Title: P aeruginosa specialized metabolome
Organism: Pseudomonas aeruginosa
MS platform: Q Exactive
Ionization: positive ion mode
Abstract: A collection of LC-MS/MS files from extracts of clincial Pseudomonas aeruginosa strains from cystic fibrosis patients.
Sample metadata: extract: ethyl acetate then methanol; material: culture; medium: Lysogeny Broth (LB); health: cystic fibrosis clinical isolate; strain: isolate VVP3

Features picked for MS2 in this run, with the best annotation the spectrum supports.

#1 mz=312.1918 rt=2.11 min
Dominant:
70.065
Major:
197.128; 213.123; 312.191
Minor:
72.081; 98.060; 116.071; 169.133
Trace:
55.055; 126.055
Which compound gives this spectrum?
[M+H]+ of Val-pro-pro (C15H25N3O4); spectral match. CC(C)C(N)C(=O)N1CCCC1C(=O)N1CCCC1C(=O)O Regioisomers cannot be ruled out by MS2. (Organic Polymers > Polypeptides).
Peak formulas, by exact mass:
  70.065 C4H8N+ pyrrolinium (proline/pyrrolidine immonium)
  72.081 C4H10N+ valine immonium
  116.071 C5H10NO2+ (piece *N1CCCC1C(=O)O)
  169.133 C9H17N2O+ (piece *C1CCCN1C(=O)C(N)C(C)C)
  197.128 C10H17N2O2+ (piece *C(=O)C1CCCN1C(=O)C(N)C(C)C)
  213.123 C10H17N2O3+ (piece *N1CCCC1C(=O)N1CCCC1C(=O)O)
  312.191 precursor

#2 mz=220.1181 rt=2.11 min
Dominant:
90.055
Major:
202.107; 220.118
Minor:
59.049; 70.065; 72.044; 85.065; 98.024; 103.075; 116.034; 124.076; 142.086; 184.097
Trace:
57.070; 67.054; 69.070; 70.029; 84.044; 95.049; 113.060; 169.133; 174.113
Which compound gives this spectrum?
[M+H]+ of pantothenic acid (C9H17NO5); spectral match. CC(C)(CO)C(O)C(=O)NCCC(=O)O A positional isomer or stereoisomer could give the same spectrum. (Organic oxygen compounds / Organooxygen compounds).
Peak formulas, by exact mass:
  57.070 C4H9+ (loss of C5H9NO5)
  59.049 C3H7O+ (loss of C6H11NO4)
  67.054 C5H7+ (loss of C4H11NO5)
  69.070 C5H9+ (loss of C4H9NO5)
  70.029 C3H4NO+ (loss of C6H14O4)
  72.044 C3H6NO+ (loss of C6H12O4)
  85.065 C5H9O+ (loss of C4H9NO4)
  90.055 C3H8NO2+ (loss of C6H10O3)
  95.049 C6H7O+ (loss of C3H11NO4)
  98.024 C4H4NO2+ (loss of C5H14O3)
  103.075 C5H11O2+ (piece *C(O)C(C)(C)CO)
  113.060 C6H9O2+ (loss of C3H9NO3)
  116.034 C4H6NO3+ (piece *C(=O)NCCC(=O)O)
  124.076 C7H10NO+ (loss of C2H8O4)
  142.086 C7H12NO2+ (loss of C2H6O3)
  174.113 C8H16NO3+ (loss of CH2O2)
  184.097 C9H14NO3+ (loss of 2 H2O)
  202.107 C9H16NO4+ (loss of H2O)
  220.118 precursor

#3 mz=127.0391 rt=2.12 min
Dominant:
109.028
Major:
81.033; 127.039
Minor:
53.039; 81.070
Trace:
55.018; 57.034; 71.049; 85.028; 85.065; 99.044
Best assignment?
Ion formula C6H7O3+; adduct and structure open. Likely class: Phenols. May be an in-source fragment.
Peak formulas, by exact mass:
  53.039 C4H5+ (loss of C2H2O3)
  71.049 C4H7O+ (loss of C2O2)
  81.033 C5H5O+ (loss of CH2O2)
  109.028 C6H5O2+ (loss of H2O)
  127.039 precursor

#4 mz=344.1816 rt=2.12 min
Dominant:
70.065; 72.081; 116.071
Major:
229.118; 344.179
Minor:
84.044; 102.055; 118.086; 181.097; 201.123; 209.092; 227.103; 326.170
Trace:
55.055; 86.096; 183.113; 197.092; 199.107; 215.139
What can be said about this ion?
Likely formula C15H25N3O6 ([M+H]+, ion C15H26N3O6+). Likely class: Carboxylic acids and derivatives.
Peak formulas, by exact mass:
  70.065 C4H8N+
  72.081 C4H10N+
  84.044 C4H6NO+
  102.055 C4H8NO2+
  116.071 C5H10NO2+
  118.086 C5H12NO2+
  181.097 C9H13N2O2+ (loss of C6H13NO4)
  199.107 C9H15N2O3+ (loss of C6H11NO3)
  201.123 C9H17N2O3+ (loss of C6H9NO3)
  209.092 C10H13N2O3+ (loss of C5H13NO3)
  215.139 C10H19N2O3+ (loss of C5H7NO3)
  227.103 C10H15N2O4+ (loss of C5H11NO2)
  229.118 C10H17N2O4+ (loss of C5H9NO2)
  326.170 C15H24N3O5+ (loss of H2O)
  344.179 precursor
Possible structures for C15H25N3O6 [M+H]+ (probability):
  Val-Glu-Pro, CC(C)C(N)C(=O)NC(CCC(=O)O)C(=O)N1CCCC1C(=O)O 0.38
  Glu-Val-Pro, CC(C)C(NC(=O)C(N)CCC(=O)O)C(=O)N1CCCC1C(=O)O 0.11
  none of these 0.51

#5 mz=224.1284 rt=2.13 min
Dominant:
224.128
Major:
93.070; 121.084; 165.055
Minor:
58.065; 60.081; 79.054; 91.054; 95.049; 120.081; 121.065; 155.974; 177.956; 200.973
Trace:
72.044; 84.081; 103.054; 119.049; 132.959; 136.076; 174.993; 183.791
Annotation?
Ion formula C12H18NO3+; adduct and structure open.
Peak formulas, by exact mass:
  58.065 C3H8N+ (loss of C9H10O3)
  60.081 C3H10N+ (loss of C9H8O3)
  72.044 C3H6NO+ (loss of C9H12O2)
  79.054 C6H7+ (loss of C6H11NO3)
  84.081 C5H10N+ (loss of C7H8O3)
  91.054 C7H7+ (loss of C5H11NO3)
  93.070 C7H9+ (loss of C5H9NO3)
  95.049 C6H7O+ (loss of C6H11NO2)
  103.054 C8H7+ (loss of C4H11NO3)
  119.049 C8H7O+ (loss of C4H11NO2)
  120.081 C8H10N+ (loss of C4H8O3)
  121.065 C8H9O+ (loss of C4H9NO2)
  136.076 C8H10NO+ (loss of C4H8O2)
  165.055 C9H9O3+ (loss of C3H9N)
  224.128 precursor

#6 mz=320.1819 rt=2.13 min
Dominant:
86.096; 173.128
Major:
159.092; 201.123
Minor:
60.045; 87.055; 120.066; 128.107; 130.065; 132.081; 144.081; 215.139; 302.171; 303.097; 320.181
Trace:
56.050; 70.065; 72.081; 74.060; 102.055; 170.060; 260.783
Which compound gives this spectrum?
Likely formula C13H25N3O6 ([M+H]+, ion C13H26N3O6+).
Peak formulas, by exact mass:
  60.045 C2H6NO+
  74.060 C3H8NO+
  86.096 C5H12N+
  87.055 C3H7N2O+
  120.066 C4H10NO3+
  128.107 C7H14NO+ (loss of C6H12N2O5)
  130.065 C9H8N+ (loss of C4H18N2O6)
  132.081 C9H10N+ (loss of C4H16N2O6)
  144.081 C10H10N+ (loss of C3H16N2O6)
  159.092 C10H11N2+ (loss of C3H15NO6)
  170.060 C11H8NO+ (loss of C2H18N2O5)
  173.128 C8H17N2O2+ (loss of C5H9NO4)
  201.123 C9H17N2O3+ (loss of C4H9NO3)
  215.139 C10H19N2O3+ (loss of C3H7NO3)
  302.171 C13H24N3O5+ (loss of H2O)
  320.181 precursor

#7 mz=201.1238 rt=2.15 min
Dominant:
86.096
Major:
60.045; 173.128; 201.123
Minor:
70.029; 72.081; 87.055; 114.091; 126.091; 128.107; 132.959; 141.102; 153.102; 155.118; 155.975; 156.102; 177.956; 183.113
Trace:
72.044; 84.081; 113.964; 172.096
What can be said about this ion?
Ion formula C9H17N2O3+; adduct and structure open. Likely class: Carboxylic acids and derivatives.
Peak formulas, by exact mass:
  60.045 C2H6NO+ (loss of C7H11NO2)
  70.029 C3H4NO+ (loss of C6H13NO2)
  72.044 C3H6NO+ (loss of C6H11NO2)
  72.081 C4H10N+ (loss of C5H7NO3)
  86.096 C5H12N+ (loss of C4H5NO3)
  87.055 C3H7N2O+ (loss of C6H10O2)
  114.091 C6H12NO+ (loss of C3H5NO2)
  126.091 C7H12NO+ (loss of C2H5NO2)
  128.107 C7H14NO+ (loss of C2H3NO2)
  141.102 C7H13N2O+ (loss of C2H4O2)
  153.102 C8H13N2O+ (loss of CH4O2)
  155.118 C8H15N2O+ (loss of CH2O2)
  156.102 C8H14NO2+ (loss of CH3NO)
  173.128 C8H17N2O2+ (loss of CO)
  183.113 C9H15N2O2+ (loss of H2O)
  201.123 precursor

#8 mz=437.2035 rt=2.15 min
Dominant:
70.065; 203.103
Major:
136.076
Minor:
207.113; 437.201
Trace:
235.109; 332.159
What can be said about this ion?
Likely formula C20H28N4O7 ([M+H]+, ion C20H29N4O7+). Likely class: Polypeptides.
Peak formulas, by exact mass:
  70.065 C4H8N+
  136.076 C8H10NO+
  203.103 C8H15N2O4+
  207.113 C11H15N2O2+
  437.201 precursor
Possible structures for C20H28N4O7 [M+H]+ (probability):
  CC(NC(=O)C(N)Cc1ccc(O)cc1)C(=O)N1CCCC1C(=O)NC(CO)C(=O)O (in silico) 0.10
  CC(N)C(=O)NC(Cc1ccc(O)cc1)C(=O)N1CCCC1C(=O)NC(CO)C(=O)O (in silico) 0.06
  none of these 0.84
